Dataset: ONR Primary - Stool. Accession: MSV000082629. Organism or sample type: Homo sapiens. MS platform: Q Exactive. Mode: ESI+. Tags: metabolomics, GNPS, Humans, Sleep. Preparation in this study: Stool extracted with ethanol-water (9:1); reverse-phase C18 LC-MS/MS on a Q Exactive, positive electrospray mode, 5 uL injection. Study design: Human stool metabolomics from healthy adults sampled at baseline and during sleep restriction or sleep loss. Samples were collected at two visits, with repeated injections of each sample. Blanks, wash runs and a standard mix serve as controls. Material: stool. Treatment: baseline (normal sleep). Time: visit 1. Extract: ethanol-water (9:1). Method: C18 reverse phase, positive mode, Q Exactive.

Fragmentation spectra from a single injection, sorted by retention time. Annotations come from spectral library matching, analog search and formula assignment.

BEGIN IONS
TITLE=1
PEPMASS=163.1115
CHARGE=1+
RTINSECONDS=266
93.070 13 C7H9+ loss of C4H6O
105.034 23 C7H5O+ loss of C4H10
107.085 17 C8H11+ loss of C3H4O
113.963 18
119.085 5 C9H11+ loss of C2H4O
121.065 11 C8H9O+ loss of C3H6
121.101 14 C9H13+ loss of C2H2O
131.049 14
135.080 9 C9H11O+ loss of C2H4
135.117 10 C10H15+ loss of CO
139.982 5
140.030 5
145.101 16 C11H13+ loss of H2O
163.111 100 C11H15O+ precursor
END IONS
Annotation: Ion formula C11H15O+; adduct and structure open.

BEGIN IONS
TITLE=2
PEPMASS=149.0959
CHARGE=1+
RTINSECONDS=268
55.018 7 C3H3O+ loss of C7H10
79.054 13 C6H7+ loss of C4H6O
81.070 12 C6H9+ loss of C4H4O
91.054 22 C7H7+ loss of C3H6O
93.070 44 C7H9+ loss of C3H4O
105.034 22 C7H5O+ loss of C3H8
105.070 14 C8H9+ loss of C2H4O
107.085 38 C8H11+ loss of C2H2O
121.028 13
121.064 16 C8H9O+ loss of C2H4
121.101 26 C9H13+ loss of CO
130.029 4
131.085 20 C10H11+ loss of H2O
149.096 100 C10H13O+ precursor
END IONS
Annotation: Ion formula C10H13O+; adduct and structure open.

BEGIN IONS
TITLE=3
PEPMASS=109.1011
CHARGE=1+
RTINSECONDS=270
67.055 100 C5H7+ loss of C3H6
79.054 43 C6H7+ loss of C2H6
81.034 4
81.070 71 C6H9+ loss of C2H4
87.004 55
91.054 10
96.009 6
109.101 94 C8H13+ precursor
END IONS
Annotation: Ion formula C8H13+; adduct and structure open.

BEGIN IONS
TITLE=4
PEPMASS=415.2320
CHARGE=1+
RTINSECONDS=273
55.055 20 C4H7+
67.055 9 C5H7+
79.054 8 C6H7+
81.070 7 C6H9+
83.086 25 C6H11+
97.101 93 C7H13+
107.085 22 C8H11+
125.096 100 C8H13O+
135.080 9 C9H11O+
153.091 8 C9H13O2+
171.101 13 C9H15O3+
189.112 63 C9H17O4+
227.128 27 C12H19O4+
415.232 28 C21H35O8+ precursor
END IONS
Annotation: Ion formula C21H35O8+; adduct and structure open.

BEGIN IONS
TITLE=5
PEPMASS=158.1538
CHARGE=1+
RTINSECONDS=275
57.070 12 C4H9+
102.091 44 C5H12NO+ loss of C4H8
158.154 100 C9H20NO+ precursor
END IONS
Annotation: Likely formula C9H19NO ([M+H]+, ion C9H20NO+).

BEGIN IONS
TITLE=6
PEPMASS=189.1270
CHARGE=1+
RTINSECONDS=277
97.101 2 C7H13+ loss of C6H4O
105.070 1 C8H9+ loss of C5H8O
107.049 3 C7H7O+ loss of C6H10
119.085 3 C9H11+ loss of C4H6O
121.065 10 C8H9O+ loss of C5H8
125.096 1 C8H13O+ loss of C5H4
133.065 16 C9H9O+ loss of C4H8
143.086 1 C11H11+ loss of C2H6O
147.080 18 C10H11O+ loss of C3H6
147.117 1 C11H15+ loss of C2H2O
148.085 1
161.096 1 C11H13O+ loss of C2H4
171.116 3 C13H15+ loss of H2O
189.127 100 C13H17O+ precursor
END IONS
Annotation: Ion formula C13H17O+; adduct and structure open.

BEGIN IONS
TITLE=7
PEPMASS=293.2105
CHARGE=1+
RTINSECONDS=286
71.086 16 C5H11+
93.070 21 C7H9+
95.049 32 C6H7O+
99.080 16 C6H11O+
107.085 16 C8H11+
109.101 18 C8H13+
123.080 11 C8H11O+
149.096 22 C10H13O+
151.112 60 C10H15O+
163.112 23 C11H15O+
165.127 10 C11H17O+
177.128 13
275.201 25 C18H27O2+ loss of H2O
293.211 100 C18H29O3+ precursor
END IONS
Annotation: Ion formula C18H29O3+; adduct and structure open.

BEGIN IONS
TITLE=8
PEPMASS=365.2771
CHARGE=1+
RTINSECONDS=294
81.070 5 C6H9+
95.085 4 C7H11+
107.085 5 C8H11+
109.065 4 C7H9O+
109.102 4 C8H13+
126.053 58 C4H9NNaO2+
221.984 4
235.250 4
240.231 35 C15H30NO+
262.214 50 C15H29NNaO+
307.271 71 C17H36N2NaO+ loss of C2H2O2
314.090 4
365.278 100 C19H38N2NaO3+ precursor
END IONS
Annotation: [M+Na]+ of C19H38N2O3: Lauramidopropyl betaine, CCCCCCCCCCCC(=O)NCCC[N+](C)(C)CC(=O)[O-], or an isomer much like it.
Ranked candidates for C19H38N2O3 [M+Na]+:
Lauramidopropyl betaine, CCCCCCCCCCCC(=O)NCCC[N+](C)(C)CC(=O)[O-] (0.93)
something else (0.07)

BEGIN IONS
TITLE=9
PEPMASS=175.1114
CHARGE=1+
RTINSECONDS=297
81.055 5
91.054 13 C7H7+ loss of C5H8O
92.901 5
105.070 26 C8H9+ loss of C4H6O
119.085 44 C9H11+ loss of C3H4O
133.065 6 C9H9O+ loss of C3H6
133.101 30 C10H13+ loss of C2H2O
142.077 5 C11H10+•
147.117 23 C11H15+ loss of CO
151.937 6
157.101 21 C12H13+ loss of H2O
160.089 5 C11H12O+•
175.111 100 C12H15O+ precursor
END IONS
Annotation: Ion formula C12H15O+; adduct and structure open.

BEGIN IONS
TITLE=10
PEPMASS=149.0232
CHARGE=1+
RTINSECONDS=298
65.039 5 C5H5+ loss of C3O3
69.034 1
79.054 3
91.054 3
93.034 2 C6H5O+ loss of C2O2
93.070 7
105.034 6 C7H5O+ loss of CO2
105.070 1
107.086 5
121.028 26 C7H5O2+ loss of CO
121.065 3
121.101 6
131.085 3
149.023 100 C8H5O3+ precursor
END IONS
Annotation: Ion formula C8H5O3+; adduct and structure open.

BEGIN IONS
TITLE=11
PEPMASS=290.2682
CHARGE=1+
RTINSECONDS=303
56.050 5 C3H6N+
57.070 5 C4H9+
58.065 4 C3H8N+
71.086 3 C5H11+
74.060 8 C3H8NO+
88.076 10 C4H10NO+
118.086 3 C5H12NO2+
122.081 7 C4H12NO3+
242.248 39 C15H32NO+ loss of CH4O2
243.251 2
272.259 2 C16H34NO2+ loss of H2O
290.268 100 C16H36NO3+ precursor
END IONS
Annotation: Ion formula C16H36NO3+; adduct and structure open.

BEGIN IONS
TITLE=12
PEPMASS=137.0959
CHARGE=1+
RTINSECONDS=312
67.054 31 C5H7+ loss of C4H6O
81.034 7 C5H5O+ loss of C4H8
81.070 48 C6H9+ loss of C3H4O
91.054 8 C7H7+ loss of C2H6O
93.070 8 C7H9+ loss of C2H4O
95.049 21 C6H7O+ loss of C3H6
95.085 52 C7H11+ loss of C2H2O
109.065 22 C7H9O+ loss of C2H4
109.101 25 C8H13+ loss of CO
116.921 6
119.049 5
119.085 6 C9H11+ loss of H2O
122.036 10
137.096 100 C9H13O+ precursor
END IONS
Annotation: Ion formula C9H13O+; adduct and structure open.

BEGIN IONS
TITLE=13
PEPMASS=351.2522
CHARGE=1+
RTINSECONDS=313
67.055 84 C5H7+
71.086 60 C5H11+
81.070 99 C6H9+
93.070 55 C7H9+
95.085 100 C7H11+
99.080 60 C6H11O+
105.070 27 C8H9+
107.085 55 C8H11+
109.101 31 C8H13+
119.085 28 C9H11+
133.101 27 C10H13+
161.132 58 C12H17+
277.215 29 C18H29O2+ loss of C3H6O2
351.254 100 C21H35O4+ precursor
END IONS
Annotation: Ion formula C21H35O4+; adduct and structure open.

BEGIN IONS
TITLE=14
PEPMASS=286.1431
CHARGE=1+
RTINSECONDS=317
112.076 6 C6H10NO+
115.054 4 C9H7+
135.044 17 C8H7O2+
171.044 6 C11H7O2+
201.055 100 C12H9O3+ loss of C5H11N
202.058 6
286.143 63 C17H20NO3+ precursor
END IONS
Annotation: [M+H]+ of Piperine (C17H19NO3); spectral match. O=C(C=CC=Cc1ccc2c(c1)OCO2)N1CCCCC1

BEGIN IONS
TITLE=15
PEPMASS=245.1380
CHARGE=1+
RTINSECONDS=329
55.055 26 C4H7+
57.034 12 C3H5O+
67.055 9 C5H7+
79.055 9 C6H7+
81.070 9 C6H9+
83.086 29 C6H11+
97.101 100 C7H13+
107.085 20 C8H11+
125.096 96 C8H13O+
135.081 6 C9H11O+
171.102 12 C9H15O3+ loss of C3H6O2
189.112 72 C9H17O4+ loss of C3H4O
230.821 6
245.137 64 C12H21O5+ precursor
END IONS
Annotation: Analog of Diethyl 2-methyl-3-oxosuccinate (CCOC(=O)C(=O)C(C)C(=O)OCC); mass difference +42.0470, +C3H6. Formula C12H20O5, [M+H]+. The scaffold is a hypothesis.

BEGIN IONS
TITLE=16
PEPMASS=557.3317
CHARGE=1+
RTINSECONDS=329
55.055 19 C4H7+
67.055 14 C5H7+
79.054 12 C6H7+
81.070 12 C6H9+
83.086 30 C6H11+
97.101 88 C7H13+
107.086 23 C8H11+
125.096 100 C8H13O+
143.107 13 C8H15O2+
153.091 26 C9H13O2+
171.102 15 C9H15O3+
189.112 91 C9H17O4+
227.128 39 C12H19O4+
369.227 21 C20H33O6+
END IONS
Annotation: Ion formula C29H49O10+; adduct and structure open.

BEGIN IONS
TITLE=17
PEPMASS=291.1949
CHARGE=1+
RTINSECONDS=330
67.055 12 C5H7+
79.054 10 C6H7+
81.070 20 C6H9+
93.070 11 C7H9+
95.049 9 C6H7O+
95.086 11 C7H11+
97.065 6 C6H9O+
105.070 7 C8H9+
109.065 7 C7H9O+
109.101 10 C8H13+
123.080 9 C8H11O+
147.116 7
163.111 10 C11H15O+
291.194 100 C18H27O3+ precursor
END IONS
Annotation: Ion formula C18H27O3+; adduct and structure open.
Ranked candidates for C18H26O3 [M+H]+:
12-[(1Z,3Z)-hexa-1,3-dienoxy]dodeca-6,9,11-trienoic acid, CCC=CC=COC=CC=CCC=CCCCCC(=O)O (0.07)
something else (0.93)

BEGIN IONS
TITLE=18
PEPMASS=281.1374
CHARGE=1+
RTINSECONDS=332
57.034 20 C3H5O+
61.029 15 C2H5O2+
69.034 38 C4H5O+
81.034 7 C5H5O+
83.049 18 C5H7O+
85.028 17 C4H5O2+
91.039 15 C3H7O3+
95.085 4 C7H11+
107.085 61 C8H11+
111.044 12 C6H7O2+
119.086 10 C9H11+
129.055 10 C6H9O3+
135.080 100 C9H11O+
147.065 4 C6H11O4+
END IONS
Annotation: Ion formula C15H21O5+; adduct and structure open.
Ranked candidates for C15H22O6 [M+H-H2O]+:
Cc1ccc(C2OC(CO)C(O)C(C(O)CO)O2)cc1C (0.27)
Cc1ccc(C2OCC(O)C(C(O)C(O)CO)O2)cc1C (0.09)
Cc1ccc(C2OCC(O)C(C(O)C(O)CO)O2)c(C)c1 (0.07)
something else (0.57)

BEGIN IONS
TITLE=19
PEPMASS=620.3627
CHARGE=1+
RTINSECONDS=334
55.055 8 C4H7+
83.086 12 C6H11+
97.101 38 C7H13+
107.085 11 C8H11+
125.096 59 C8H13O+
135.080 6 C9H11O+
153.091 17 C9H13O2+
171.102 14 C9H15O3+
189.112 53 C9H17O4+
227.128 100 C12H19O4+
245.138 9 C12H21O5+
379.210 7
397.222 37 C21H33O7+
415.232 43 C21H35O8+
END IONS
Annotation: Best ion formula, uncertain: C30H54NO12+.

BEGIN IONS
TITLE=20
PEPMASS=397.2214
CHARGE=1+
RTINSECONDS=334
55.055 20 C4H7+
67.054 23 C5H7+
79.054 15 C6H7+
83.086 23 C6H11+
97.101 91 C7H13+
107.085 25 C8H11+
119.085 92 C9H11+
125.096 100 C8H13O+
153.091 18 C9H13O2+
171.101 24 C9H15O3+
189.112 83 C9H17O4+
227.128 42 C12H19O4+
245.138 24 C12H21O5+
397.220 77 C21H33O7+ precursor
END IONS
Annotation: Best ion formula, uncertain: C21H33O7+. This ion alone may not settle the call.

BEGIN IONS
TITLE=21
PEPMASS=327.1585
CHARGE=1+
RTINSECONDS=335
89.060 5
131.049 5 C9H7O+
133.065 20 C9H9O+
137.060 100 C8H9O2+
151.075 40 C9H11O2+
163.075 28 C10H11O2+
189.091 11 C12H13O2+
203.107 5 C13H15O2+
295.133 11 C19H19O3+ loss of CH4O
327.158 12 C20H23O4+ precursor
END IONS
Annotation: Ion formula C20H23O4+; adduct and structure open.

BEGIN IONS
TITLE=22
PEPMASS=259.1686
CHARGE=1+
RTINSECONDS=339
71.086 24 C5H11+
79.055 6 C6H7+
81.070 8 C6H9+
91.054 6 C7H7+
95.085 8 C7H11+
99.081 7 C6H11O+
105.070 7 C8H9+
123.044 41 C7H7O2+
131.085 6 C10H11+
145.101 8 C11H13+
179.106 27 C11H15O2+ loss of C6H8
203.108 9
255.770 6
259.170 100 C17H23O2+ precursor
END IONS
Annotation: Ion formula C17H23O2+; adduct and structure open.
Ranked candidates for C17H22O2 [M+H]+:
geranyl benzoate, CC(C)=CCCC(C)=CCOC(=O)c1ccccc1 (0.30)
17-hydroxyheptadeca-7,9-dien-11,13-diyn-6-one, CCCCCC(=O)C=CC=CC#CC#CCCCO (0.04)
something else (0.66)

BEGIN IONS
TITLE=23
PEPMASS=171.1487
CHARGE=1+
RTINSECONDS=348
55.055 34 C4H7+
69.070 6 C5H9+
72.045 70 C3H6NO+ loss of C6H13N
82.076 6
83.086 38 C6H11+ loss of C3H8N2O
88.953 6
89.071 100 C3H9N2O+ loss of C6H10
97.101 24 C7H13+ loss of C2H6N2O
116.972 7
125.961 12
130.966 30
148.977 50
156.093 26
171.149 95 C9H19N2O+ precursor
END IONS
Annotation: Likely formula C9H18N2O ([M+H]+, ion C9H19N2O+).
Ranked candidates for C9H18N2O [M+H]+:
3-Cyclohexyl-1,1-dimethylurea, CN(C)C(=O)NC1CCCCC1 (0.27)
something else (0.73)

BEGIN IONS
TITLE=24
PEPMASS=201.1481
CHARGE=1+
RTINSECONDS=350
57.034 29 C3H5O+
57.070 100 C4H9+
67.054 7 C5H7+
89.060 16
103.075 5 C5H11O2+ loss of C6H10O
109.101 16 C8H13+ loss of C3H8O3
127.112 35 C8H15O+ loss of C3H6O2
145.122 18 C8H17O2+ loss of C3H4O
159.117 4
201.148 35 C11H21O3+ precursor
END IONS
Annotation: Ion formula C11H21O3+; adduct and structure open.

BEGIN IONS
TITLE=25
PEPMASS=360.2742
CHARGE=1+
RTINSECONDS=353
60.045 48 C2H6NO+
88.040 15 C3H6NO2+
106.050 100 C3H8NO3+
END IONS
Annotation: Likely formula C19H37NO5 ([M+H]+, ion C19H38NO5+).
Ranked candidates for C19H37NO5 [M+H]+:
O=C(CCCCCCCCCCCCCCCO)NC(CO)C(=O)O (in silico) (0.10)
3-hydroxyhexadecanoyl serine, CCCCCCCCCCCCCC(O)CC(=O)NC(CO)C(=O)O (in silico) (0.04)
something else (0.86)

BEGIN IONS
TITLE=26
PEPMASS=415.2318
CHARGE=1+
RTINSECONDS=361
55.055 13 C4H7+
69.034 8 C4H5O+
69.070 8 C5H9+
81.070 8 C6H9+
83.086 38 C6H11+
97.101 85 C7H13+
107.086 14 C8H11+
119.086 34 C9H11+
125.096 100 C8H13O+
135.080 8 C9H11O+
145.086 7 C7H13O3+
189.112 50 C9H17O4+
227.128 34 C12H19O4+
415.231 13 C21H35O8+ precursor
END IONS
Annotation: Ion formula C21H35O8+; adduct and structure open.

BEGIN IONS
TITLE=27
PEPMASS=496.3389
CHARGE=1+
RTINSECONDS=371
60.081 6 C3H10N+
86.096 21 C5H12N+
104.107 95 C5H14NO+
125.000 8 C2H6O4P+
184.073 100 C5H15NO4P+
496.341 10 C24H51NO7P+ precursor
END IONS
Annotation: [M+H]+ of LPC 16:0, C24H50NO7P (rule-based lipid annotation).

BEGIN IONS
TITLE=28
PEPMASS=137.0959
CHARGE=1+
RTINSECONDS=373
58.912 6
67.054 25 C5H7+ loss of C4H6O
79.054 9 C6H7+ loss of C3H6O
81.070 55 C6H9+ loss of C3H4O
87.975 7
91.054 12 C7H7+ loss of C2H6O
93.070 12 C7H9+ loss of C2H4O
95.049 10 C6H7O+ loss of C3H6
95.086 74 C7H11+ loss of C2H2O
109.065 13 C7H9O+ loss of C2H4
109.101 28 C8H13+ loss of CO
119.085 10 C9H11+ loss of H2O
137.096 100 C9H13O+ precursor
END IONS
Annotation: Ion formula C9H13O+; adduct and structure open.

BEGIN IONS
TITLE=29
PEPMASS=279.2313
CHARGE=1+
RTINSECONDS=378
67.055 76 C5H7+
80.948 13
81.070 100 C6H9+
93.070 16 C7H9+
95.086 79 C7H11+
107.086 13 C8H11+
109.101 40 C8H13+
121.101 18 C9H13+
123.117 24 C9H15+
131.085 13 C10H11+
137.133 13 C10H17+
149.132 12 C11H17+
204.044 20
279.233 36 C18H31O2+ precursor
END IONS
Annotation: Ion formula C18H31O2+; adduct and structure open.

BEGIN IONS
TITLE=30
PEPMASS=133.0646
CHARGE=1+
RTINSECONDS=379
79.054 24 C6H7+ loss of C3H2O
91.054 11 C7H7+ loss of C2H2O
103.054 9 C8H7+ loss of CH2O
105.070 88 C8H9+ loss of CO
123.080 19
133.065 100 C9H9O+ precursor
END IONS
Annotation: Ion formula C9H9O+; adduct and structure open. Class: Benzene and substituted derivatives.

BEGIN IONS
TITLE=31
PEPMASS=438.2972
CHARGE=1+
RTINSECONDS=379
81.070 11 C6H9+
83.086 12 C6H11+
97.101 11 C7H13+
107.086 8
109.101 7
125.096 10
132.164 6
266.283 100 C18H36N+
267.756 7
279.702 8
284.294 39 C18H38NO+
420.287 8 C21H43NO5P+ loss of H2O
422.323 6
438.297 13 C21H45NO6P+ precursor
END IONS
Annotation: C21H44NO6P, [M+H]+: LPE O-16:1 or an isomer (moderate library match).

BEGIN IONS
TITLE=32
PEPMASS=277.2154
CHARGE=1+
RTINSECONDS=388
67.054 10 C5H7+
69.070 9 C5H9+
71.086 12 C5H11+
79.054 27 C6H7+
81.070 29 C6H9+
93.070 60 C7H9+
95.085 34 C7H11+
105.070 8 C8H9+
107.085 49 C8H11+
121.101 39 C9H13+
135.116 54 C10H15+
149.132 13 C11H17+
161.133 8 C12H17+
277.216 100 C18H29O2+ precursor
END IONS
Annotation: Ion formula C18H29O2+; adduct and structure open.

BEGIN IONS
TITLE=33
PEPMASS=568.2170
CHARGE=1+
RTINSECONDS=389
105.033 20 C7H5O+
125.096 4 C8H13O+
149.060 100 C9H9O2+
193.086 22 C11H13O3+
END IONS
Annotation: Likely formula C30H30O10 ([M+NH4]+, ion C30H34NO10+).
Ranked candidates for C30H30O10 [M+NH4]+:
O=C(OCCOCCOC(=O)c1ccccc1C(=O)OCCOCCOC(=O)c1ccccc1)c1ccccc1 (in silico) (0.19)
something else (0.81)
